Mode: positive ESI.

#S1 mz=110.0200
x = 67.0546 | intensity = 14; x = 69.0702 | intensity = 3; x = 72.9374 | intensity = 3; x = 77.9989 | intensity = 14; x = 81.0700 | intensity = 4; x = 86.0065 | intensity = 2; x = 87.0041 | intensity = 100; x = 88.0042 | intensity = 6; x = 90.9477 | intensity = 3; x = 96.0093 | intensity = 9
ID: Unknown. Retention time: 6.7 min.

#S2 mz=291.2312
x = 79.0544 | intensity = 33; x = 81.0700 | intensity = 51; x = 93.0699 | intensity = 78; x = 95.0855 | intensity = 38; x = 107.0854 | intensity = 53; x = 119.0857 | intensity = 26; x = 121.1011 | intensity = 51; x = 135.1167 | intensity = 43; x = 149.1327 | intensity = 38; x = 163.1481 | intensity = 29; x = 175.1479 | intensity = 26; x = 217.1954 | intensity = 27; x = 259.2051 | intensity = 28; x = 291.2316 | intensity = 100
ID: Ion formula C19H31O2+; adduct and structure open. Likely class: Fatty Acyls. (p = 1.00). Retention time: 6.6 min.
Peak formulas, by exact mass: 291.2316: precursor; 259.2051: C18H27O+ loss of CH4O; 217.1954: C16H25+ loss of C3H6O2; 175.1479: C13H19+; 163.1481: C12H19+; 149.1327: C11H17+; 135.1167: C10H15+; 121.1011: C9H13+; 119.0857: C9H11+; 107.0854: C8H11+; 95.0855: C7H11+; 93.0699: C7H9+; 81.0700: C6H9+; 79.0544: C6H7+

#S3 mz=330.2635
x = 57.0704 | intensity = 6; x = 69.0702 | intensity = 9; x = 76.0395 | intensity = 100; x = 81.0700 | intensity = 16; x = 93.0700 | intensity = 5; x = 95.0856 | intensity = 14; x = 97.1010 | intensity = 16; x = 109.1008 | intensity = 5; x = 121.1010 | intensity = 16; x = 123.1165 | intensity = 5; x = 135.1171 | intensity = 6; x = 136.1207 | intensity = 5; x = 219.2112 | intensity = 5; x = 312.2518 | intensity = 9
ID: [M+H]+ of 3-hydroxyhexadecanoyl glycine (C18H35NO4); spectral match. C(CCCCCC)CCCCCCC(O)CC(=O)NCC(=O)O The spectrum does not place double bonds or branches. Retention time: 6.5 min.
Peak formulas, by exact mass: 219.2112: C16H27+; 135.1171: C10H15+; 123.1165: C9H15+; 121.1010: C9H13+; 109.1008: C8H13+; 97.1010: C7H13+; 95.0856: C7H11+; 93.0700: C7H9+; 81.0700: C6H9+; 76.0395: C2H6NO2+; 69.0702: C5H9+; 57.0704: C4H9+

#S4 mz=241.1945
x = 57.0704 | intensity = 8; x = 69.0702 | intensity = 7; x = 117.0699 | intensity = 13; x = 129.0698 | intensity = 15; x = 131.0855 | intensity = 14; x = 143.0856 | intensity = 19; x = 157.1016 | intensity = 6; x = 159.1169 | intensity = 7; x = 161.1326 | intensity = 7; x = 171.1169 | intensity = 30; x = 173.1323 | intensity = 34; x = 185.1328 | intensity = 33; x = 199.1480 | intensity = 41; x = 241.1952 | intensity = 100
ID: Ion formula C18H25+; adduct and structure open. (p = 0.99). Retention time: 6.6 min.
Peak formulas, by exact mass: 241.1952: precursor; 199.1480: C15H19+ loss of C3H6; 185.1328: C14H17+ loss of C4H8; 173.1323: C13H17+ loss of C5H8; 171.1169: C13H15+ loss of C5H10; 161.1326: C12H17+ loss of C6H8; 159.1169: C12H15+ loss of C6H10; 157.1016: C12H13+ loss of C6H12; 143.0856: C11H11+ loss of C7H14; 131.0855: C10H11+; 129.0698: C10H9+; 117.0699: C9H9+; 69.0702: C5H9+; 57.0704: C4H9+

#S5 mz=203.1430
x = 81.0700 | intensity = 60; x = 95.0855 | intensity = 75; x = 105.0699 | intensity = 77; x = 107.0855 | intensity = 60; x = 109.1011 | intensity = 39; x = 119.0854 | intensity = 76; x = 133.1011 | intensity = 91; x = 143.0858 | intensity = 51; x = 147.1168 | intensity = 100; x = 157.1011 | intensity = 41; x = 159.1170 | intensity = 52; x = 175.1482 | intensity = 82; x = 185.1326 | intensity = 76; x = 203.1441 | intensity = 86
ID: Ion formula C14H19O+; adduct and structure open. (p = 1.00). Retention time: 6.9 min.
Peak formulas, by exact mass: 203.1441: precursor; 185.1326: C14H17+ loss of H2O; 175.1482: C13H19+ loss of CO; 159.1170: C12H15+ loss of C2H4O; 157.1011: C12H13+ loss of C2H6O; 147.1168: C11H15+ loss of C3H4O; 143.0858: C11H11+ loss of C3H8O; 133.1011: C10H13+ loss of C4H6O; 119.0854: C9H11+ loss of C5H8O; 109.1011: C8H13+ loss of C6H6O; 107.0855: C8H11+ loss of C6H8O; 105.0699: C8H9+ loss of C6H10O; 95.0855: C7H11+; 81.0700: C6H9+

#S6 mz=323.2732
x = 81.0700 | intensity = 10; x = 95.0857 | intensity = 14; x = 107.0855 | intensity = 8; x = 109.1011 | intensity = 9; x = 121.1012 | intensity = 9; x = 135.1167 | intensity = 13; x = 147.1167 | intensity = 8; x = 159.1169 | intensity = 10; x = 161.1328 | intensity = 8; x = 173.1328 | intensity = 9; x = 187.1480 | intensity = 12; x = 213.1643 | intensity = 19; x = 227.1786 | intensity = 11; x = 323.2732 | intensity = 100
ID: Ion formula C24H35+; adduct and structure open. (p = 0.94). Retention time: 6.7 min.
Peak formulas, by exact mass: 323.2732: precursor; 227.1786: C17H23+ loss of C7H12; 213.1643: C16H21+; 187.1480: C14H19+; 173.1328: C13H17+; 161.1328: C12H17+; 159.1169: C12H15+; 147.1167: C11H15+; 135.1167: C10H15+; 121.1012: C9H13+; 109.1011: C8H13+; 107.0855: C8H11+; 95.0857: C7H11+; 81.0700: C6H9+

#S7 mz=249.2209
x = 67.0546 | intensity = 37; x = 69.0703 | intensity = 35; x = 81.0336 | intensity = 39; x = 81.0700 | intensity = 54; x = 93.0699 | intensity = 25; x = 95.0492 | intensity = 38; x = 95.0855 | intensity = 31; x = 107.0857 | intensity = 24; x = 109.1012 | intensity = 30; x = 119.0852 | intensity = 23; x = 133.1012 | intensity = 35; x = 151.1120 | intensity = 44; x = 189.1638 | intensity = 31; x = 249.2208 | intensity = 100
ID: Ion formula C17H29O+; adduct and structure open. (p = 0.98). Retention time: 6.6 min.
Peak formulas, by exact mass: 249.2208: precursor; 189.1638: C14H21+ loss of C3H8O; 151.1120: C10H15O+ loss of C7H14; 133.1012: C10H13+; 119.0852: C9H11+; 109.1012: C8H13+; 107.0857: C8H11+; 95.0855: C7H11+; 95.0492: C6H7O+; 93.0699: C7H9+; 81.0700: C6H9+; 81.0336: C5H5O+; 69.0703: C5H9+; 67.0546: C5H7+

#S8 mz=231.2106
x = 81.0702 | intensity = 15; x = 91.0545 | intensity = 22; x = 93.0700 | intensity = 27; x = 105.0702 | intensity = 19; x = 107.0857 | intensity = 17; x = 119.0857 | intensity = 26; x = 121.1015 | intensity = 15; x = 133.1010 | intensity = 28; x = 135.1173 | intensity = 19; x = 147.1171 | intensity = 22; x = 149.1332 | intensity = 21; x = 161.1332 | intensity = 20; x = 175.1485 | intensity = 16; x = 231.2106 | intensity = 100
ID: Ion formula C17H27+; adduct and structure open. (p = 1.00). Retention time: 6.6 min.
Peak formulas, by exact mass: 231.2106: precursor; 175.1485: C13H19+ loss of C4H8; 161.1332: C12H17+ loss of C5H10; 149.1332: C11H17+ loss of C6H10; 147.1171: C11H15+ loss of C6H12; 135.1173: C10H15+ loss of C7H12; 133.1010: C10H13+ loss of C7H14; 121.1015: C9H13+; 119.0857: C9H11+; 107.0857: C8H11+; 105.0702: C8H9+; 93.0700: C7H9+; 91.0545: C7H7+; 81.0702: C6H9+

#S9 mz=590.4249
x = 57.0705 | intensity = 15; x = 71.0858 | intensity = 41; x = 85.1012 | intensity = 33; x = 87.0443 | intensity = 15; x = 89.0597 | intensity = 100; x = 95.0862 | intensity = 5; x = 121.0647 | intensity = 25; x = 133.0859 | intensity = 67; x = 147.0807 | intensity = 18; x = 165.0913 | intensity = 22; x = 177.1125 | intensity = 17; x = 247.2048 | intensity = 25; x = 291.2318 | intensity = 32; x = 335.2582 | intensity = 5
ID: C31H60NO9+; most likely C31H56O9 as [M+NH4]+. No structure assigned. Likely class: Phenol ethers. (p = 0.97). Retention time: 6.9 min.
Ranked candidates for C31H56O9 [M+NH4]+: 0.42 CCCCCCCCCc1ccc(OCCOCCOCCOCCOCCOCCOCCOCCO)cc1; 0.07 CCCCCCC(C)(C)c1ccc(OCCOCCOCCOCCOCCOCCOCCOCCO)cc1; 0.03 CCC(C)CCC(CC)c1ccc(OCCOCCOCCOCCOCCOCCOCCOCCO)cc1; 0.48 something else
Peak formulas, by exact mass: 291.2318: C19H31O2+; 247.2048: C17H27O+; 165.0913: C10H13O2+; 147.0807: C10H11O+; 121.0647: C8H9O+; 95.0862: C7H11+; 87.0443: C4H7O2+; 85.1012: C6H13+; 71.0858: C5H11+; 57.0705: C4H9+

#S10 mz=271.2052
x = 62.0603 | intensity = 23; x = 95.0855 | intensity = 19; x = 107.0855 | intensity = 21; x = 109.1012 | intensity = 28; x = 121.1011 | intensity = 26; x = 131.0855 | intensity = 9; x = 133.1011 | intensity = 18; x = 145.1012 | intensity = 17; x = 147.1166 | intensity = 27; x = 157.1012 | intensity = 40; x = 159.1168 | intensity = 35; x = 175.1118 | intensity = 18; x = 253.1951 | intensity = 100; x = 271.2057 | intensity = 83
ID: Ion formula C19H27O+; adduct and structure open. Likely class: Steroids and steroid derivatives. (p = 1.00). Retention time: 6.5 min.
Peak formulas, by exact mass: 271.2057: precursor; 253.1951: C19H25+ loss of H2O; 175.1118: C12H15O+ loss of C7H12; 159.1168: C12H15+; 157.1012: C12H13+; 147.1166: C11H15+; 145.1012: C11H13+; 133.1011: C10H13+; 131.0855: C10H11+; 121.1011: C9H13+; 109.1012: C8H13+; 107.0855: C8H11+; 95.0855: C7H11+

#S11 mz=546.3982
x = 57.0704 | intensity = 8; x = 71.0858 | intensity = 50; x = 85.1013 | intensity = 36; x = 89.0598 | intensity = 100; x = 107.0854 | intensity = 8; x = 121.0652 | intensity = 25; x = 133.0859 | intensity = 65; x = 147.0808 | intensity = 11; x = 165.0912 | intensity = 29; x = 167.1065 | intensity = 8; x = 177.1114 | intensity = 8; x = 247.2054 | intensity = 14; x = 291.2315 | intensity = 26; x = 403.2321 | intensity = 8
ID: C29H56NO8+; most likely C29H52O8 as [M+NH4]+. No structure assigned. Likely class: Phenol ethers. (p = 0.97). Retention time: 6.9 min.
Ranked candidates for C29H52O8 [M+NH4]+: 0.49 CCCCCCCCCc1ccc(OCCOCCOCCOCCOCCOCCOCCO)cc1; 0.06 CCCCCCC(C)(C)c1ccc(OCCOCCOCCOCCOCCOCCOCCO)cc1; 0.05 CCC(C)CCC(CC)c1ccc(OCCOCCOCCOCCOCCOCCOCCO)cc1; 0.03 CC(C)CCCCCCc1ccc(OCCOCCOCCOCCOCCOCCOCCO)cc1; 0.37 something else
Peak formulas, by exact mass: 403.2321: C20H35O8+; 291.2315: C19H31O2+; 247.2054: C17H27O+; 167.1065: C10H15O2+; 165.0912: C10H13O2+; 147.0808: C10H11O+; 121.0652: C8H9O+; 107.0854: C8H11+; 85.1013: C6H13+; 71.0858: C5H11+; 57.0704: C4H9+

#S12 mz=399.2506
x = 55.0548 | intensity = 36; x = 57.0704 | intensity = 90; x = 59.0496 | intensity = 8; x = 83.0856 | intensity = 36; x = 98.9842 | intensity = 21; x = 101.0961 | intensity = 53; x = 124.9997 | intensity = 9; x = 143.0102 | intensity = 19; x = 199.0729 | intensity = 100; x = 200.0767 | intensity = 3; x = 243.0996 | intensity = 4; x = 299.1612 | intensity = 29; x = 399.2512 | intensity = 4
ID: Best structure, with high confidence: Tri(butoxyethyl)phosphate, CCCCOCCOP(=O)(OCCOCCCC)OCCOCCCC (C18H39O7P, [M+H]+). Likely class: Organic phosphoric acids and derivatives. (p = 0.97). Retention time: 6.5 min.
Ranked candidates for C18H39O7P [M+H]+: 0.97 Tri(butoxyethyl)phosphate, CCCCOCCOP(=O)(OCCOCCCC)OCCOCCCC; 0.03 something else
Peak formulas, by exact mass: 399.2512: precursor; 299.1612: C12H28O6P+; 199.0729: C6H16O5P+; 143.0102: C2H8O5P+; 124.9997: C2H6O4P+; 101.0961: C6H13O+; 98.9842: H4O4P+; 83.0856: C6H11+; 59.0496: C3H7O+; 57.0704: C4H9+; 55.0548: C4H7+

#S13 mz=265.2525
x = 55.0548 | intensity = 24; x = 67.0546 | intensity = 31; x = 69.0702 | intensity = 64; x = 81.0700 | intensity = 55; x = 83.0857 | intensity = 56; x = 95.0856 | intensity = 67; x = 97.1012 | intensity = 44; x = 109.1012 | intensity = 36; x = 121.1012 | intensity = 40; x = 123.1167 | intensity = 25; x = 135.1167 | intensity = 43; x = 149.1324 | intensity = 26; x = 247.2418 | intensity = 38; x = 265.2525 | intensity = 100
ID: Lipid FA 18:1 (C18H34O2, [M+H-H2O]+), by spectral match. Retention time: 6.9 min.
Peak formulas, by exact mass: 265.2525: precursor; 247.2418: C18H31+ loss of H2O; 149.1324: C11H17+; 135.1167: C10H15+; 123.1167: C9H15+; 121.1012: C9H13+; 109.1012: C8H13+; 97.1012: C7H13+; 95.0856: C7H11+; 83.0857: C6H11+; 81.0700: C6H9+; 69.0702: C5H9+; 67.0546: C5H7+; 55.0548: C4H7+

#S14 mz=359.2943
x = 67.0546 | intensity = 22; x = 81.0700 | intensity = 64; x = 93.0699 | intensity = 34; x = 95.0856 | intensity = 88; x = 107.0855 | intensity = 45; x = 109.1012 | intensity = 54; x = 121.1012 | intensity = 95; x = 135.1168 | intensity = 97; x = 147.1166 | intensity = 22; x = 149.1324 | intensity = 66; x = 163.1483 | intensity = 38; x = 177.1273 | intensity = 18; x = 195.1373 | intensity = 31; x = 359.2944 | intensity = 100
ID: Lithocholic acid, C24H40O3, [M+H-H2O]+, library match (level 2). SMILES CC(CCC(=O)O)C1CCC2C3CCC4CC(O)CCC4(C)C3CCC12C. Retention time: 6.6 min.
Peak formulas, by exact mass: 359.2944: precursor; 195.1373: C12H19O2+; 177.1273: C12H17O+; 163.1483: C12H19+; 149.1324: C11H17+; 147.1166: C11H15+; 135.1168: C10H15+; 121.1012: C9H13+; 109.1012: C8H13+; 107.0855: C8H11+; 95.0856: C7H11+; 93.0699: C7H9+; 81.0700: C6H9+; 67.0546: C5H7+

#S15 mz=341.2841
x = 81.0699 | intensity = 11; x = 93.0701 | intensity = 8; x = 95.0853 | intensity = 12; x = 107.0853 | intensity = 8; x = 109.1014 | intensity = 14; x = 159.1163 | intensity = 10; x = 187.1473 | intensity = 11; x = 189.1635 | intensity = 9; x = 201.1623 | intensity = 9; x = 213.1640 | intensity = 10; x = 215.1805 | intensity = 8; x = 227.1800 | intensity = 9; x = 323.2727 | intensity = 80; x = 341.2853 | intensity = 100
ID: Ion formula C24H37O+; adduct and structure open. Likely class: Steroids and steroid derivatives. (p = 1.00). Retention time: 6.6 min.
Peak formulas, by exact mass: 341.2853: precursor; 323.2727: C24H35+ loss of H2O; 227.1800: C17H23+; 213.1640: C16H21+; 189.1635: C14H21+; 187.1473: C14H19+; 159.1163: C12H15+; 109.1014: C8H13+; 107.0853: C8H11+; 95.0853: C7H11+; 93.0701: C7H9+; 81.0699: C6H9+

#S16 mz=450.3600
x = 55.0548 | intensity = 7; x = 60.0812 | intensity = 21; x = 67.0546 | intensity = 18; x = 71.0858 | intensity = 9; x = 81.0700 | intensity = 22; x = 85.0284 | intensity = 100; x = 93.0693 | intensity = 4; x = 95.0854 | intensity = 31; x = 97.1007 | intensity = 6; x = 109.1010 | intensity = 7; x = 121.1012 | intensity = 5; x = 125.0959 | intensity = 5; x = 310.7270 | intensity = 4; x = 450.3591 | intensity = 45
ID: Ion formula C27H48NO4+; adduct and structure open. (p = 1.00). Retention time: 6.7 min.
Peak formulas, by exact mass: 450.3591: precursor; 125.0959: C8H13O+; 121.1012: C9H13+; 109.1010: C8H13+; 97.1007: C7H13+; 95.0854: C7H11+; 93.0693: C7H9+; 85.0284: C4H5O2+; 81.0700: C6H9+; 71.0858: C5H11+; 67.0546: C5H7+; 60.0812: C3H10N+; 55.0548: C4H7+

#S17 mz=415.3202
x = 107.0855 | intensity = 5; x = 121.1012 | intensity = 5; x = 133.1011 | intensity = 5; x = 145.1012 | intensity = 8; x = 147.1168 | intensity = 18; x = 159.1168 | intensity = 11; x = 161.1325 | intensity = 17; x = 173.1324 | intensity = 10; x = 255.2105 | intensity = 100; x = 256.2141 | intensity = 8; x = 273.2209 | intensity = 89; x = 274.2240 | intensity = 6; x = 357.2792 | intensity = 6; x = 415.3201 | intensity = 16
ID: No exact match. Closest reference: Tigogenin, CC1CCC2(OC1)OC1CC3C4CCC5CC(O)CCC5(C)C4CCC3(C)C1C2C ([M+H]+ 417.3363), shifted by -2.0157 (-H2). Formula C27H42O3, [M+H]+. Reads as two fewer hydrogens (one more ring or double bond). The scaffold is a hypothesis. Retention time: 6.8 min.
Peak formulas, by exact mass: 415.3201: precursor; 273.2209: C19H29O+; 255.2105: C19H27+; 173.1324: C13H17+; 161.1325: C12H17+; 159.1168: C12H15+; 147.1168: C11H15+; 145.1012: C11H13+; 133.1011: C10H13+; 121.1012: C9H13+; 107.0855: C8H11+

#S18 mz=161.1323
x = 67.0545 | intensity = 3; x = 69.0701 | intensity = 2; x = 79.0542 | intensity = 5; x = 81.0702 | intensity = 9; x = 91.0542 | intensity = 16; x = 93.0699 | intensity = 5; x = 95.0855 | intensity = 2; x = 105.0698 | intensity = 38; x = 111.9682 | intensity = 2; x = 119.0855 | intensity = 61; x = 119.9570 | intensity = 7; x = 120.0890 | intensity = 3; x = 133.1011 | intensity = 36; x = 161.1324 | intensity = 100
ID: Ion formula C12H17+; adduct and structure open. (p = 1.00). Retention time: 6.5 min.
Ranked candidates for C12H18O [M+H-H2O]+: 0.06 CC1(C)C2CC=C(C3(O)CC3)C1C2; 0.06 2-ethenyl-6-ethylidenebicyclo[2.2.2]octan-2-ol, C=CC1(O)CC2CCC1C(=CC)C2; 0.88 something else
Peak formulas, by exact mass: 161.1324: precursor; 133.1011: C10H13+ loss of C2H4; 119.0855: C9H11+ loss of C3H6; 105.0698: C8H9+ loss of C4H8; 93.0699: C7H9+ loss of C5H8; 91.0542: C7H7+ loss of C5H10; 81.0702: C6H9+ loss of C6H8; 79.0542: C6H7+ loss of C6H10; 67.0545: C5H7+ loss of C7H10

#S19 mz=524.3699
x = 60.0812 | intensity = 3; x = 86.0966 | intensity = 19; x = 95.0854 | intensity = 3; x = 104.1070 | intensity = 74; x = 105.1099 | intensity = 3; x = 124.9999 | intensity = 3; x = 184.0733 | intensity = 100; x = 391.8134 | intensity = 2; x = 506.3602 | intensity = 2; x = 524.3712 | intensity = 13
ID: LPC 18:0, C26H54NO7P, [M+H]+; lysophosphatidylcholine by its class-specific fragments. The spectrum gives chain length, not branching or attachment site. Retention time: 6.9 min.
Peak formulas, by exact mass: 524.3712: precursor; 184.0733: C5H15NO4P+; 104.1070: C5H14NO+; 86.0966: C5H12N+

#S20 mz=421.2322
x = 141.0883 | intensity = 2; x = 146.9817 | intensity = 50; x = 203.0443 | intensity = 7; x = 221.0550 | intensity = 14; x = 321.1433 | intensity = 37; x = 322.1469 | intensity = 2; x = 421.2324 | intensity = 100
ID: C18H39NaO7P+; most likely C18H39O7P as [M+Na]+. No structure assigned. Likely class: Organic phosphoric acids and derivatives. (p = 1.00). Retention time: 6.6 min.
Ranked candidates for C18H39O7P [M+Na]+: 0.17 Tri(butoxyethyl)phosphate, CCCCOCCOP(=O)(OCCOCCCC)OCCOCCCC; 0.83 something else
Peak formulas, by exact mass: 421.2324: precursor; 321.1433: C12H27NaO6P+; 221.0550: C6H15NaO5P+; 203.0443: C6H13NaO4P+; 146.9817: C2H5NaO4P+

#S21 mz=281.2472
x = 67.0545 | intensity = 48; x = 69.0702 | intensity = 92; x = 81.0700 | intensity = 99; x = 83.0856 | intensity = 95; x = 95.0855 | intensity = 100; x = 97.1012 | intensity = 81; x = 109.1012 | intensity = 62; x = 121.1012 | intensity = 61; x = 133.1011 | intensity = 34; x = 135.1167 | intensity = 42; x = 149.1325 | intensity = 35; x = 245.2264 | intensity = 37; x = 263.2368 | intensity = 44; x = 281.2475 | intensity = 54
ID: Ion formula C18H33O2+; adduct and structure open. Likely class: Fatty Acyls. (p = 1.00). Retention time: 6.5 min.
Peak formulas, by exact mass: 281.2475: precursor; 263.2368: C18H31O+ loss of H2O; 245.2264: C18H29+ loss of 2 H2O; 149.1325: C11H17+; 135.1167: C10H15+; 133.1011: C10H13+; 121.1012: C9H13+; 109.1012: C8H13+; 97.1012: C7H13+; 95.0855: C7H11+; 83.0856: C6H11+; 81.0700: C6H9+; 69.0702: C5H9+; 67.0545: C5H7+

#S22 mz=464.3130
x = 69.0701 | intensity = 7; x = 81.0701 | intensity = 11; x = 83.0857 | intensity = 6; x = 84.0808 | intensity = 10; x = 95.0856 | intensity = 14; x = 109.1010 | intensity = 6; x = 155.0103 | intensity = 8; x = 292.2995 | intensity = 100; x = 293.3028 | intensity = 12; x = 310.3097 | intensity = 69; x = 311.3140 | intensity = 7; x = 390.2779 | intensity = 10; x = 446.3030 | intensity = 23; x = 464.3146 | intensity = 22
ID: C23H47NO6P+; most likely C23H46NO6P as [M+H]+. No structure assigned. Likely class: Glycerophospholipids. (p = 0.98). Retention time: 6.5 min.
Ranked candidates for C23H46NO6P [M+H]+: 0.13 CCCCCC=CCC=CCCCCCCCCNCCOP(=O)(O)OCC(O)CO (in silico); 0.87 something else
Peak formulas, by exact mass: 464.3146: precursor; 446.3030: C23H45NO5P+ loss of H2O; 390.2779: C20H41NO4P+ loss of C3H6O2; 310.3097: C20H40NO+; 292.2995: C20H38N+; 155.0103: C3H8O5P+; 109.1010: C8H13+; 95.0856: C7H11+; 84.0808: C5H10N+; 83.0857: C6H11+; 81.0701: C6H9+; 69.0701: C5H9+

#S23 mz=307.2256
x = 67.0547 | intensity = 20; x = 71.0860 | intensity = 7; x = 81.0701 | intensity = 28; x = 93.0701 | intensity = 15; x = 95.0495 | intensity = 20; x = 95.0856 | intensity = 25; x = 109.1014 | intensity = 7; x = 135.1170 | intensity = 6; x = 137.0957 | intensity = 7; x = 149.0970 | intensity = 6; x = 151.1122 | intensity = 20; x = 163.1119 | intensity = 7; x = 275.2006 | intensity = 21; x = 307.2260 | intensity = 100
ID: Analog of FA 18:3 methyl ester; mass difference +13.9793, +O -H2. Likely C19H30O3, observed as [M+H]+. Treat the relationship as a lead only. Retention time: 6.9 min.
Peak formulas, by exact mass: 307.2260: precursor; 275.2006: C18H27O2+ loss of CH4O; 163.1119: C11H15O+; 151.1122: C10H15O+; 149.0970: C10H13O+; 137.0957: C9H13O+; 135.1170: C10H15+; 109.1014: C8H13+; 95.0856: C7H11+; 95.0495: C6H7O+; 93.0701: C7H9+; 81.0701: C6H9+; 71.0860: C5H11+; 67.0547: C5H7+

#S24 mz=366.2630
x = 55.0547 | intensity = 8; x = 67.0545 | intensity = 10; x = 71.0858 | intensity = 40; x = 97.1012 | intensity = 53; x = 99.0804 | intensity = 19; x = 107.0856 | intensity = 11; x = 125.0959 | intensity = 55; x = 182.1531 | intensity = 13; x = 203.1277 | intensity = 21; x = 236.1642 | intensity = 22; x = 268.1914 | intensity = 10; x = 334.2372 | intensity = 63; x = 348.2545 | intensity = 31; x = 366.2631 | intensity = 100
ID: Ion formula C21H36NO4+; adduct and structure open. (p = 0.98). Retention time: 6.8 min.
Peak formulas, by exact mass: 366.2631: precursor; 348.2545: C21H34NO3+ loss of H2O; 334.2372: C20H32NO3+ loss of CH4O; 268.1914: C15H26NO3+ loss of C6H10O; 236.1642: C14H22NO2+; 203.1277: C10H19O4+; 182.1531: C11H20NO+; 125.0959: C8H13O+; 107.0856: C8H11+; 99.0804: C6H11O+; 97.1012: C7H13+; 71.0858: C5H11+; 67.0545: C5H7+; 55.0547: C4H7+

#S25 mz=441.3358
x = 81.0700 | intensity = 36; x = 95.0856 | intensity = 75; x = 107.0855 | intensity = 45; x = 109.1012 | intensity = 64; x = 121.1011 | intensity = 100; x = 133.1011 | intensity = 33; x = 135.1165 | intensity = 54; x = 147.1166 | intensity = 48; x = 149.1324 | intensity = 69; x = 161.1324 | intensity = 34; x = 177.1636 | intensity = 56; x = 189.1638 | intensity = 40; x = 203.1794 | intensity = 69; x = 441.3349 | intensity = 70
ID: Ion formula C29H45O3+; adduct and structure open. (p = 1.00). Retention time: 6.6 min.
Peak formulas, by exact mass: 441.3349: precursor; 203.1794: C15H23+; 189.1638: C14H21+; 177.1636: C13H21+; 161.1324: C12H17+; 149.1324: C11H17+; 147.1166: C11H15+; 135.1165: C10H15+; 133.1011: C10H13+; 121.1011: C9H13+; 109.1012: C8H13+; 107.0855: C8H11+; 95.0856: C7H11+; 81.0700: C6H9+

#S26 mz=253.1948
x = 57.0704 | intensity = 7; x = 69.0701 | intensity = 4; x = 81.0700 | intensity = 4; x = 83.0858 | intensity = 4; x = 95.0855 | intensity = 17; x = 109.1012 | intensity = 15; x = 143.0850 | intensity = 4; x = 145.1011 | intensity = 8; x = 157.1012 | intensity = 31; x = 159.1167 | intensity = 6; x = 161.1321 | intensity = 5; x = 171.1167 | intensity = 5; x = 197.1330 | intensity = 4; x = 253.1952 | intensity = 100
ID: Ion formula C19H25+; adduct and structure open. (p = 1.00). Retention time: 6.5 min.
Peak formulas, by exact mass: 253.1952: precursor; 197.1330: C15H17+ loss of C4H8; 171.1167: C13H15+ loss of C6H10; 161.1321: C12H17+ loss of C7H8; 159.1167: C12H15+ loss of C7H10; 157.1012: C12H13+ loss of C7H12; 145.1011: C11H13+; 143.0850: C11H11+; 109.1012: C8H13+; 95.0855: C7H11+; 83.0858: C6H11+; 81.0700: C6H9+; 69.0701: C5H9+; 57.0704: C4H9+

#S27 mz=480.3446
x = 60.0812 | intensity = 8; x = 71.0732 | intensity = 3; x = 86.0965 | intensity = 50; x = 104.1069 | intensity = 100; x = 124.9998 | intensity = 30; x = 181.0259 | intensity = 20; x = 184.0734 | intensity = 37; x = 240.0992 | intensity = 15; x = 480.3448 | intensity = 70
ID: Ion formula C24H51NO6P+; adduct and structure open. Likely class: Glycerophospholipids. (p = 1.00). Retention time: 6.5 min.
Peak formulas, by exact mass: 480.3448: precursor; 240.0992: C8H19NO5P+; 184.0734: C5H15NO4P+; 181.0259: C5H10O5P+; 124.9998: C2H6O4P+; 104.1069: C5H14NO+; 86.0965: C5H12N+; 60.0812: C3H10N+

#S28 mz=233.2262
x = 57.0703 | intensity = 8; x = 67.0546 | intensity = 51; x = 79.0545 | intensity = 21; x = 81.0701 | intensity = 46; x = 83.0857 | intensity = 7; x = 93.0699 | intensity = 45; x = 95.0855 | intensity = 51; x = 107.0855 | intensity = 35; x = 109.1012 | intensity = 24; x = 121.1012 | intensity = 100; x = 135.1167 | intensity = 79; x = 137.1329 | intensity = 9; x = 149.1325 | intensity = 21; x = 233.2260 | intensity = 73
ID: Ion formula C17H29+; adduct and structure open. (p = 1.00). Retention time: 6.9 min.
Peak formulas, by exact mass: 233.2260: precursor; 149.1325: C11H17+ loss of C6H12; 137.1329: C10H17+ loss of C7H12; 135.1167: C10H15+ loss of C7H14; 121.1012: C9H13+; 109.1012: C8H13+; 107.0855: C8H11+; 95.0855: C7H11+; 93.0699: C7H9+; 83.0857: C6H11+; 81.0701: C6H9+; 79.0545: C6H7+; 67.0546: C5H7+; 57.0703: C4H9+

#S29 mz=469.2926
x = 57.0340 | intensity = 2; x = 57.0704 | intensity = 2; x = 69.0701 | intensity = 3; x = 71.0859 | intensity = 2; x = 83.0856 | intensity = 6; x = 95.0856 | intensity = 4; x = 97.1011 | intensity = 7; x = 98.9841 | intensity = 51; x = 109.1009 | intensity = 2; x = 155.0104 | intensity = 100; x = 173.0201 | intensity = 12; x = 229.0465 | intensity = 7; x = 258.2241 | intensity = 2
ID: Lipid LPG O-16:1 (C22H45O8P, [M+H]+); chains and positions are not fixed. (p = 0.93). Retention time: 6.7 min.
Peak formulas, by exact mass: 229.0465: C6H14O7P+; 173.0201: C3H10O6P+; 155.0104: C3H8O5P+; 98.9841: H4O4P+; 97.1011: C7H13+; 95.0856: C7H11+; 83.0856: C6H11+

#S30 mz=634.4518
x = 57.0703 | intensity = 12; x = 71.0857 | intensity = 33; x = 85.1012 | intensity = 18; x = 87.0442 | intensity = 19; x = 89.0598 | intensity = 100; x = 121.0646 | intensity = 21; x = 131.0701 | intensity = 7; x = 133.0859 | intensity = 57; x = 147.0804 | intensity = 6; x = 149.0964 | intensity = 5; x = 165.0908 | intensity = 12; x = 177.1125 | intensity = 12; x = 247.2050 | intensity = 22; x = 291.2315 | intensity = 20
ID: [M+NH4]+, C33H60O10, CCCCCCCCCc1ccc(OCCOCCOCCOCCOCCOCCOCCOCCOCCO)cc1, Nonoxynol-9 [level 2]. Retention time: 6.9 min.
Peak formulas, by exact mass: 291.2315: C19H31O2+; 247.2050: C17H27O+; 177.1125: C8H17O4+; 165.0908: C10H13O2+; 149.0964: C10H13O+; 147.0804: C10H11O+; 133.0859: C6H13O3+; 131.0701: C6H11O3+; 121.0646: C8H9O+; 89.0598: C4H9O2+; 87.0442: C4H7O2+; 85.1012: C6H13+; 71.0857: C5H11+; 57.0703: C4H9+

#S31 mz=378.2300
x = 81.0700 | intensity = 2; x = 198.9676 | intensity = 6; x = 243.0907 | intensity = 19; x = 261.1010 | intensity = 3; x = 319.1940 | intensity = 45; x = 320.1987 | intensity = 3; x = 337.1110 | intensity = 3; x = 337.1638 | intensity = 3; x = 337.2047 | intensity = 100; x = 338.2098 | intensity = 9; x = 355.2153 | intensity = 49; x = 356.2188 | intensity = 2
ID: Unknown. Retention time: 6.6 min.

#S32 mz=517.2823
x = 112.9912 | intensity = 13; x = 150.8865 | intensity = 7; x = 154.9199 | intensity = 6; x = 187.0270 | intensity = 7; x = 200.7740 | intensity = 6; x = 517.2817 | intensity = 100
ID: Unknown. Retention time: 6.9 min.

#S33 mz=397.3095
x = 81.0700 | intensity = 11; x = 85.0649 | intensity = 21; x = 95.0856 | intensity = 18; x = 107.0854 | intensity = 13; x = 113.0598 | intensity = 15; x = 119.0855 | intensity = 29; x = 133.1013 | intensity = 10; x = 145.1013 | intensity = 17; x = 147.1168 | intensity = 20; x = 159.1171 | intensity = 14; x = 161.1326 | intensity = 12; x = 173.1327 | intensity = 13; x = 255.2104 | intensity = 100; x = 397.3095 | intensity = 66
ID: Ion formula C27H41O2+; adduct and structure open. (p = 0.99). Retention time: 6.9 min.
Peak formulas, by exact mass: 397.3095: precursor; 255.2104: C19H27+; 173.1327: C13H17+; 161.1326: C12H17+; 159.1171: C12H15+; 147.1168: C11H15+; 145.1013: C11H13+; 133.1013: C10H13+; 119.0855: C9H11+; 113.0598: C6H9O2+; 107.0854: C8H11+; 95.0856: C7H11+; 85.0649: C5H9O+; 81.0700: C6H9+

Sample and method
Species: Mus musculus
Instrument: Q Exactive
Preparation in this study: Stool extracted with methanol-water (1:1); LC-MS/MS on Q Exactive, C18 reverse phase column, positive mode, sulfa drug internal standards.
Sleep: sleep deprivation
Treatment: MV
Strain: C57BL/6N
Method: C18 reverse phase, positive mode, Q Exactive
Latitude and longitude as deposited: 42.06 N, 87.67 W
Extract: methanol-water (1:1)
Time: necropsy
Material: stool
Data set: ONR Primary - Stool
Accession: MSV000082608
